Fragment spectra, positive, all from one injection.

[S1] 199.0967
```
43.0538 : 9 <C3H7+>
55.0538 : 30 <C4H7+>
82.8881 : 2
83.0486 : 100 <C5H7O+>
83.0830 : 4
83.1186 : 1
101.0593 : 16 <C5H9O2+ loss of C5H6O2>
199.0979 : 47 <precursor>
```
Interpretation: Ion formula C10H15O4+; adduct and structure open. Estimated probability 0.99. Observed at 202 s.
Candidates for C10H14O4 [M+H]+, with the chance of each: 2-methylbut-2-enoyl 2-methylbut-2-eneperoxoate, CC=C(C)C(=O)OOC(=O)C(C)=CC 0.13; (3-methoxy-2-methyl-3-oxoprop-1-enyl) 2-methylbut-2-enoate, CC=C(C)C(=O)OC=C(C)C(=O)OC 0.09; not listed 0.78

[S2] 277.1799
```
69.0697 : 11 <C5H9+>
79.0534 : 6 <C6H7+>
81.0331 : 10 <C5H5O+>
93.0696 : 10 <C7H9+>
105.0336 : 6 <C7H5O+>
109.0282 : 8 <C6H5O2+>
119.0843 : 5 <C9H11+>
121.0641 : 13 <C8H9O+>
148.0516 : 7
149.0596 : 35 <C9H9O2+>
161.0594 : 8 <C10H9O2+>
231.1741 : 28 <C16H23O+ loss of CH2O2>
259.1692 : 100 <C17H23O2+ loss of H2O>
277.1796 : 68 <precursor>
```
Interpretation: Ion formula C17H25O3+; adduct and structure open. Estimated probability 0.99. Observed at 168 s.

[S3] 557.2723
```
55.0539 : 9 <C4H7+>
57.0696 : 2
83.0488 : 100 <C5H7O+>
83.0936 : 3
127.1105 : 4
249.1121 : 2
267.1549 : 3
291.1227 : 63 <C16H19O5+>
292.1242 : 2
378.2891 : 12
457.2194 : 87
457.3255 : 2
458.2225 : 3
557.2733 : 17 <precursor>
```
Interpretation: C29H42NaO9+; most likely C29H42O9 as [M+Na]+. No structure assigned. Estimated probability 0.94. Observed at 312 s.

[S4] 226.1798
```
43.0529 : 20
55.0540 : 13 <C4H7+>
67.0531 : 57 <C5H7+>
81.0692 : 100 <C6H9+>
84.0801 : 25 <C5H10N+>
93.0689 : 56 <C7H9+>
95.0851 : 41 <C7H11+>
97.0607 : 12
97.1008 : 29 <C7H13+>
107.0829 : 24
121.1005 : 47 <C9H13+>
139.9633 : 15
145.1007 : 35 <C11H13+ loss of C2H11NO2>
155.1042 : 20
```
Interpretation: Ion formula C13H24NO2+; adduct and structure open. Estimated probability 0.98. Observed at 298 s.

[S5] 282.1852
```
117.0573 : 61 <C8H7N+•>
118.0648 : 16 <C8H8N+>
130.0650 : 54 <C9H8N+>
142.0656 : 23 <C10H8N+>
154.0648 : 32 <C11H8N+>
156.0804 : 21 <C11H10N+>
167.0726 : 81 <C12H9N+•>
168.0808 : 100 <C12H10N+>
180.0805 : 66 <C13H10N+>
181.0885 : 34 <C13H11N+•>
182.0961 : 85 <C13H12N+>
194.0966 : 31 <C14H12N+ loss of C5H12O>
196.0759 : 22 <C13H10NO+ loss of C6H14>
196.1116 : 37 <C14H14N+ loss of C5H10O>
```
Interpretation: Ion formula C19H24NO+; adduct and structure open. Estimated probability 0.99. Observed at 159 s.

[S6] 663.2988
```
211.0723 : 15 <C12H12NaO2+>
255.0983 : 34 <C14H16NaO3+>
259.0966 : 4 <C15H15O4+>
299.0890 : 10
309.1455 : 6 <C18H22NaO3+>
387.1416 : 100
485.2137 : 5 <C25H34NaO8+>
487.1939 : 6 <C24H32NaO9+>
503.2253 : 42
515.2244 : 5 <C26H36NaO9+>
585.2678 : 4
603.2784 : 57
604.2833 : 4
663.2977 : 26 <precursor>
```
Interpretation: C32H48NaO13+; most likely C32H48O13 as [M+Na]+. No structure assigned. Class: Carboxylic acids and derivatives. Estimated probability 0.94. Observed at 195 s.

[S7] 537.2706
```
99.0800 : 25 <C6H11O+>
143.0847 : 56 <C11H11+>
161.0956 : 46 <C11H13O+>
189.0907 : 50 <C12H13O2+>
199.0749 : 27 <C13H11O2+>
217.0856 : 59 <C13H13O3+>
231.1010 : 69 <C14H15O3+>
259.0961 : 47 <C15H15O4+>
277.1067 : 100 <C15H17O5+>
333.1693 : 23 <C19H25O5+>
349.1644 : 30 <C19H25O6+>
361.1637 : 29 <C20H25O6+>
379.1753 : 30 <C20H27O7+>
477.2482 : 70 <C26H37O8+ loss of C2H4O2>
```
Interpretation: C28H41O10+; most likely C28H40O10 as [M+H]+. No structure assigned. Estimated probability 0.96. Observed at 230 s.

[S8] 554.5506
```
43.0531 : 9
57.0690 : 25 <C4H9+>
70.0650 : 8
71.0844 : 25 <C5H11+>
73.0277 : 11 <C3H5O2+>
85.0999 : 16
88.0752 : 59
102.0914 : 8
106.0843 : 11
107.0826 : 8
270.2781 : 46 <C17H36NO+>
283.2633 : 100 <C18H35O2+>
298.3094 : 21 <C19H40NO+>
311.2946 : 71 <C20H39O2+>
```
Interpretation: Ion formula C35H72NO3+; adduct and structure open. Estimated probability 0.99. Observed at 304 s.

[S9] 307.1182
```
43.0172 : 95 <C2H3O+>
43.0536 : 28 <C3H7+>
99.0438 : 20 <C5H7O2+>
113.0595 : 17 <C6H9O2+>
191.0703 : 100 <C11H11O3+>
207.0653 : 42 <C11H11O4+>
209.0807 : 53 <C11H13O4+ loss of C5H6O2>
219.1011 : 66 <C13H15O3+ loss of C3H4O3>
233.1171 : 27 <C14H17O3+ loss of C2H2O3>
235.0600 : 46 <C12H11O5+ loss of C4H8O>
235.0955 : 25 <C13H15O4+ loss of C3H4O2>
247.0965 : 29 <C14H15O4+ loss of C2H4O2>
261.1119 : 18 <C15H17O4+ loss of CH2O2>
263.0912 : 17 <C14H15O5+ loss of C2H4O>
```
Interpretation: Ion formula C16H19O6+; adduct and structure open. Estimated probability 0.93. Observed at 172 s.

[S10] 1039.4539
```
83.0490 : 26 <C5H7O+>
85.0647 : 1
173.1166 : 2
193.0833 : 5 <C9H14NaO3+>
195.0993 : 100 <C9H16NaO3+>
196.1025 : 3
209.1134 : 2
241.1041 : 5 <C10H18NaO5+>
291.1231 : 22 <C16H19O5+>
292.1257 : 2
431.1681 : 28
432.1709 : 1
531.2203 : 74
532.2233 : 5
```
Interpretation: Ion formula C52H72NaO20+; adduct and structure open. Class: Benzodioxoles. Estimated probability 0.99. Observed at 207 s.

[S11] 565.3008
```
43.0174 : 65 <C2H3O+>
57.0693 : 100 <C4H9+>
123.1170 : 20 <C9H15+>
128.0620 : 21 <C10H8+•>
143.0858 : 56 <C11H11+>
147.0798 : 23 <C10H11O+>
160.0887 : 35 <C11H12O+•>
161.0954 : 43 <C11H13O+>
173.0961 : 18 <C12H13O+>
189.0902 : 59 <C12H13O2+>
199.0746 : 19 <C13H11O2+>
213.0899 : 32 <C14H13O2+>
231.1007 : 30 <C14H15O3+>
251.0912 : 27 <C13H15O5+>
```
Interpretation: Ion formula C30H45O10+; adduct and structure open. Estimated probability 0.99. Observed at 272 s.

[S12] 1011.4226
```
55.0536 : 4 <C4H7+>
83.0489 : 34 <C5H7O+>
159.1005 : 2
181.0834 : 100 <C8H14NaO3+>
182.0850 : 2
195.0988 : 6 <C9H16NaO3+>
209.0796 : 3
227.0884 : 6 <C9H16NaO5+>
291.1223 : 25 <C16H19O5+>
417.1513 : 35
418.1546 : 2
517.2037 : 63
517.3169 : 2
518.2070 : 4
```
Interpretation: Ion formula C50H68NaO20+; adduct and structure open. Class: Benzodioxoles. Estimated probability 0.95. Observed at 188 s.

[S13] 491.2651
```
43.0174 : 74 <C2H3O+>
43.0533 : 17 <C3H7+>
57.0696 : 100 <C4H9+>
128.0619 : 20 <C10H8+•>
143.0852 : 64 <C11H11+>
160.0882 : 38 <C11H12O+•>
161.0958 : 37 <C11H13O+>
171.0802 : 32 <C12H11O+>
172.0879 : 18 <C12H12O+•>
189.0908 : 35 <C12H13O2+>
199.0750 : 14 <C13H11O2+>
205.0865 : 15 <C12H13O3+>
213.0911 : 15 <C14H13O2+>
251.0909 : 18 <C13H15O5+>
```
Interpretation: Ion formula C27H39O8+; adduct and structure open. Estimated probability 0.93. Observed at 256 s.

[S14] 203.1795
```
55.0540 : 14 <C4H7+>
67.0535 : 22 <C5H7+>
79.0537 : 23 <C6H7+>
81.0690 : 100 <C6H9+>
91.0533 : 15 <C7H7+>
93.0690 : 23 <C7H9+>
95.0850 : 69 <C7H11+>
105.0692 : 29 <C8H9+ loss of C7H14>
107.0847 : 45 <C8H11+ loss of C7H12>
109.1010 : 53 <C8H13+ loss of C7H10>
121.1006 : 25 <C9H13+ loss of C6H10>
133.1006 : 13 <C10H13+ loss of C5H10>
147.1157 : 36 <C11H15+ loss of C4H8>
203.1788 : 21 <precursor>
```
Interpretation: Ion formula C15H23+; adduct and structure open. Estimated probability 1.00. Observed at 274 s.

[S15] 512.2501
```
43.0541 : 3
71.0489 : 10 <C4H7O+>
159.1013 : 100 <C8H15O3+>
187.0963 : 27 <C9H15O4+>
187.1551 : 1
209.0808 : 6 <C11H13O4+>
261.1114 : 4 <C15H17O4+>
279.1227 : 13 <C15H19O5+>
289.1057 : 2
307.1177 : 2
377.1597 : 18 <C20H25O7+>
395.1702 : 97 <C20H27O8+>
396.1728 : 4
```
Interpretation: C25H38NO10+; most likely C25H34O10 as [M+NH4]+. No structure assigned. Class: Benzodioxoles. Estimated probability 0.96. Observed at 184 s.
Candidates for C25H34O10 [M+NH4]+, with the chance of each: CC=C(C)C(=O)OC(c1cc(OC)c2c(c1)OCO2)C(C)OC(=O)C(C)(O)C(C)OC(=O)CCC 0.14; not listed 0.86

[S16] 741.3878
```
248.0284 : 50
249.0367 : 19
303.1027 : 18
307.2800 : 16
325.2368 : 25
341.1346 : 21
341.1727 : 48
385.1261 : 38 <C17H17N6O5+>
397.2614 : 17
572.2577 : 24
574.2768 : 15
697.4285 : 37
705.3402 : 16 <C40H44FN7O4+•>
709.3564 : 100 <C39H46FN8O4+ loss of CH4O>
```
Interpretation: C40H50FN8O5+ fits the precursor and fragments; [M+H]+ of C40H49FN8O5. Structure not assigned. Observed at 300 s.

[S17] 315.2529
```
57.0698 : 48 <C4H9+>
69.0692 : 63 <C5H9+>
81.0693 : 64 <C6H9+>
83.0853 : 62 <C6H11+>
93.0692 : 35 <C7H9+>
95.0852 : 71 <C7H11+>
109.1011 : 81 <C8H13+>
121.1008 : 100 <C9H13+>
123.1162 : 44 <C9H15+>
133.1004 : 34 <C10H13+>
135.1164 : 75 <C10H15+>
149.1317 : 45 <C11H17+>
205.1950 : 100 <C15H25+>
223.2056 : 54 <C15H27O+ loss of C3H8O3>
```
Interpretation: C18H35O4+; most likely C18H34O4 as [M+H]+. No structure assigned. Class: Glycerolipids. Estimated probability 0.96. Observed at 290 s.

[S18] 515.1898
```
55.0542 : 5 <C4H7+>
69.0334 : 7 <C4H5O+>
83.0493 : 54 <C5H7O+>
83.0835 : 3
157.0857 : 8 <C8H13O3+>
179.0677 : 100 <C8H12NaO3+>
185.0809 : 3
193.0832 : 2
209.0815 : 2
225.0727 : 4
291.1223 : 10 <C16H19O5+>
415.1366 : 37
416.1404 : 1
515.1887 : 7 <precursor>
```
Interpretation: C25H32NaO10+; most likely C25H32O10 as [M+Na]+. No structure assigned. Class: Benzodioxoles. Estimated probability 0.99. Observed at 178 s.

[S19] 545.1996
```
55.0536 : 10 <C4H7+>
83.0490 : 100 <C5H7O+>
83.0935 : 3
139.0357 : 5 <C5H8NaO3+>
193.0834 : 71 <C9H14NaO3+>
209.0783 : 92 <C9H14NaO4+>
210.0795 : 3
249.1100 : 2
255.0833 : 19 <C10H16NaO6+>
291.1223 : 35 <C16H19O5+>
329.0987 : 4 <C16H18NaO6+>
429.1515 : 31
445.1476 : 27
545.1992 : 30 <precursor>
```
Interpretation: C26H34NaO11+; most likely C26H34O11 as [M+Na]+. No structure assigned. Estimated probability 0.97. Observed at 161 s.
Candidates for C26H34O11 [M+Na]+, with the chance of each: CC=C(C)C(=O)OC(c1cc(OC)c2c(c1)OCO2)C(C)OC(=O)C(C)(O)C(C)OC(=O)C1(C)OC1C 0.43; COc1cc(C(OC(=O)C(C)(O)C(C)OC(=O)C=C(C)C)C(C)OC(=O)C2(C)OC2C)cc2c1OCO2 0.06; CC=C(C)C(=O)OC(C)C(C)(O)C(=O)OC(c1cc(OC)c2c(c1)OCO2)C(C)OC(=O)C1(C)OC1C 0.05; not listed 0.46

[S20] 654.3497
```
83.0488 : 7 <C5H7O+>
143.0853 : 17 <C11H11+>
217.0854 : 6 <C13H13O3+>
231.1009 : 9 <C14H15O3+>
259.0959 : 16 <C15H15O4+>
277.1071 : 15 <C15H17O5+>
319.1541 : 10 <C18H23O5+>
347.1485 : 8 <C19H23O6+>
363.1807 : 5 <C20H27O6+>
447.2028 : 10 <C24H31O8+>
477.2483 : 100 <C26H37O8+>
537.2687 : 34 <C28H41O10+>
577.2990 : 5 <C31H45O10+ loss of C2H7NO2>
654.3470 : 8 <precursor>
```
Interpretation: C33H52NO12+; most likely C33H48O12 as [M+NH4]+. No structure assigned. Class: Carboxylic acids and derivatives. Estimated probability 0.94. Observed at 234 s.
Candidates for C33H48O12 [M+NH4]+, with the chance of each: CC=C(C)C(=O)OC1C(C)=C2C(C1OC(=O)CCCCCC)C(C)(OC(C)=O)CC(OC(=O)CCC)C1(O)C2OC(=O)C1(C)O (in silico) 0.13; CC=C(C)C(=O)OC1C(C)=C2C(C1OC(=O)CCCCCCC)C(C)(OC(C)=O)CC(OC(=O)CC)C1(O)C2OC(=O)C1(C)O 0.07; CC=C(C)C(=O)OC1C(C)=C2C(C1OC(=O)CCCCC)C(C)(OC(C)=O)CC(OC(=O)CCC)C1(O)C2OC2OCOC21C 0.04; not listed 0.76

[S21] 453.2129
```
43.0175 : 36 <C2H3O+>
43.0537 : 20 <C3H7+>
71.0853 : 36 <C5H11+>
99.0803 : 33 <C6H11O+>
146.0722 : 25 <C10H10O+•>
147.0803 : 63 <C10H11O+>
161.0958 : 39 <C11H13O+>
189.0908 : 61 <C12H13O2+>
231.1007 : 29 <C14H15O3+>
233.0800 : 40 <C13H13O4+>
251.0908 : 35 <C13H15O5+>
277.1070 : 100 <C15H17O5+>
295.1170 : 36 <C15H19O6+>
349.1640 : 36 <C19H25O6+>
```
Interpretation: C23H33O9+; most likely C23H32O9 as [M+H]+. No structure assigned. Estimated probability 0.94. Observed at 167 s.

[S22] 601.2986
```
55.0541 : 2
83.0487 : 36 <C5H7O+>
155.1422 : 2
209.0792 : 3
215.0655 : 2
249.1107 : 1
265.1766 : 100 <C14H26NaO3+>
265.2378 : 4
266.1782 : 2
271.1906 : 2
291.1220 : 25 <C16H19O5+>
311.1821 : 4 <C15H28NaO5+>
501.2446 : 37
601.2973 : 44 <precursor>
```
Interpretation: C31H46NaO10+; most likely C31H46O10 as [M+Na]+. No structure assigned. Estimated probability 0.92. Observed at 306 s.
Candidates for C31H46O10 [M+Na]+, with the chance of each: CC=C(C)C(=O)OC(c1cc(OC)c2c(c1)OCO2)C(C)OC(=O)C(C)(O)C(C)OC(=O)CCCCCCCCC (in silico) 0.22; not listed 0.78

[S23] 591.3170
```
43.0174 : 18 <C2H3O+>
55.0537 : 82 <C4H7+>
57.0695 : 25 <C4H9+>
83.0491 : 100 <C5H7O+>
143.0858 : 23 <C11H11+>
161.0969 : 13
169.0651 : 6 <C12H9O+>
170.0719 : 6
171.0808 : 9 <C12H11O+>
189.0912 : 27 <C12H13O2+>
199.0757 : 6 <C13H11O2+>
207.1013 : 5 <C12H15O3+>
213.0911 : 25 <C14H13O2+>
231.1017 : 16 <C14H15O3+>
```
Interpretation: Ion formula C32H47O10+; adduct and structure open. Estimated probability 0.97. Observed at 257 s.

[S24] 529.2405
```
55.0542 : 2 <C4H7+>
83.0486 : 14 <C5H7O+>
99.0798 : 1
123.0187 : 1
193.0829 : 6 <C9H14NaO3+>
249.1086 : 2 <C12H18NaO4+>
291.1223 : 31 <C16H19O5+>
291.2047 : 1
313.1051 : 1
413.1577 : 1
429.1545 : 2
429.1868 : 25 <C22H30NaO7+>
430.1923 : 1
529.2402 : 100 <precursor>
```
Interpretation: C27H38NaO9+; most likely C27H38O9 as [M+Na]+. No structure assigned. Estimated probability 0.99. Observed at 274 s.

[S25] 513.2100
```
55.0539 : 8 <C4H7+>
83.0489 : 100 <C5H7O+>
223.0932 : 1
247.1341 : 1
249.1101 : 2
291.1230 : 38 <C16H19O5+>
292.1257 : 2
313.1036 : 4 <C16H18NaO5+>
413.1568 : 42
413.2574 : 2
414.1591 : 3
513.2090 : 5 <precursor>
```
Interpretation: C26H34NaO9+; most likely C26H34O9 as [M+Na]+. No structure assigned. Estimated probability 0.96. Observed at 247 s.

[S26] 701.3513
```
189.0914 : 2 <C12H13O2+>
231.1016 : 2 <C14H15O3+>
237.0886 : 3 <C14H14NaO2+>
325.1398 : 2 <C18H22NaO4+>
341.1364 : 2
365.2097 : 5
369.1305 : 4
387.1396 : 6 <C19H24NaO7+>
409.2333 : 2 <C24H34NaO4+>
469.1825 : 4 <C24H30NaO8+>
541.2764 : 16
601.2965 : 9
641.3289 : 20 <C34H50NaO10+ loss of C2H4O2>
701.3507 : 100 <precursor>
```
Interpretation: C36H54NaO12+; most likely C36H54O12 as [M+Na]+. No structure assigned. Estimated probability 0.90. Observed at 295 s.
Candidates for C36H54O12 [M+Na]+, with the chance of each: CC=C(C)C(=O)OC1C(C)=C2C(C1OC(=O)CCCCCCCCC)C(C)(OC(C)=O)CC(OC(=O)CCC)C1(O)C2OC(=O)C1(C)O (in silico) 0.11; CC=C(C)C(=O)OC1C(C)=C2C(C1OC(=O)CCCCCCC)C(C)(OC(=O)CCC)CC(OC(=O)CCC)C1(O)C2OC(=O)C1(C)O 0.09; CC=C(C)C(=O)OC1C(C)=C2C(C1OC(=O)CCCCC(C)CC)C(C)(OC(C)=O)CC(OC(=O)C(C)CC)C1(O)C2OC(=O)C1(C)O 0.06; not listed 0.74

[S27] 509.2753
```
143.0852 : 29 <C11H11+>
161.0950 : 63 <C11H13O+>
189.0912 : 32 <C12H13O2+>
199.0753 : 42 <C13H11O2+>
205.0863 : 41 <C12H13O3+>
213.0899 : 21 <C14H13O2+>
217.0854 : 78 <C13H13O3+>
231.1012 : 75 <C14H15O3+>
233.1157 : 28 <C14H17O3+>
259.0966 : 50 <C15H15O4+>
277.1065 : 100 <C15H17O5+>
319.1537 : 44 <C18H23O5+>
365.1595 : 80 <C19H25O7+>
491.2617 : 35 <C27H39O8+ loss of H2O>
```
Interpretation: Ion formula C27H41O9+; adduct and structure open. May be an in-source fragment. Estimated probability 1.00. Observed at 239 s.

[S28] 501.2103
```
41.0382 : 2
55.0550 : 6 <C4H7+>
69.0330 : 6 <C4H5O+>
83.0492 : 100 <C5H7O+>
83.0938 : 3
211.0910 : 2
277.1091 : 4
291.1225 : 43 <C16H19O5+>
292.1303 : 2
299.0890 : 2
313.1024 : 2
401.1567 : 48
402.1579 : 2
501.2097 : 4 <precursor>
```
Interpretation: C25H34NaO9+; most likely C25H34O9 as [M+Na]+. No structure assigned. Class: Prenol lipids. Estimated probability 0.99. Observed at 234 s.
Candidates for C25H34O9 [M+Na]+, with the chance of each: C=C1C(=O)OC2CC(CO)CCC=C(C(=O)OC)C(OC(=O)C(C)C)C(OC(=O)C(C)=CC)C12 (in silico) 0.12; not listed 0.88

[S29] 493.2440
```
55.0539 : 20 <C4H7+>
83.0489 : 100 <C5H7O+>
99.0801 : 19 <C6H11O+>
161.0956 : 33 <C11H13O+>
171.0798 : 15 <C12H11O+>
189.0903 : 33 <C12H13O2+>
213.0906 : 28 <C14H13O2+>
215.1065 : 31 <C14H15O2+>
231.1006 : 27 <C14H15O3+>
233.0808 : 14 <C13H13O4+>
233.1166 : 18 <C14H17O3+>
259.0957 : 23 <C15H15O4+>
277.1067 : 43 <C15H17O5+>
295.1168 : 44 <C15H19O6+>
```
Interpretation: C26H37O9+; most likely C26H36O9 as [M+H]+. No structure assigned. Estimated probability 0.94. Observed at 167 s.

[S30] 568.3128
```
43.0539 : 4
57.0696 : 100 <C4H9+>
67.0540 : 5 <C5H7+>
109.1009 : 10 <C8H13+>
127.1110 : 54 <C8H15O+>
133.0651 : 2
137.0592 : 3
147.0440 : 3
177.0540 : 3
179.0696 : 3
191.0704 : 5 <C11H11O3+>
209.0802 : 10 <C11H13O4+>
243.1582 : 7 <C13H23O4+>
247.0964 : 2
```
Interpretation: C29H46NO10+; most likely C29H42O10 as [M+NH4]+. No structure assigned. Estimated probability 0.93. Observed at 266 s.
Candidates for C29H42O10 [M+NH4]+, with the chance of each: Neohelmanthicin B, CC=C(C)C(=O)OC(c1cc(OC)c2c(c1)OCO2)C(C)OC(=O)C(C)(O)C(C)OC(=O)CCCCCCC 0.35; not listed 0.65

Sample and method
Species: Thapsia garganica
Preparation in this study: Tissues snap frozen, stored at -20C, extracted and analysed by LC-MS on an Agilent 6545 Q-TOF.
Project: Thapsia Chemical Defense
Keywords: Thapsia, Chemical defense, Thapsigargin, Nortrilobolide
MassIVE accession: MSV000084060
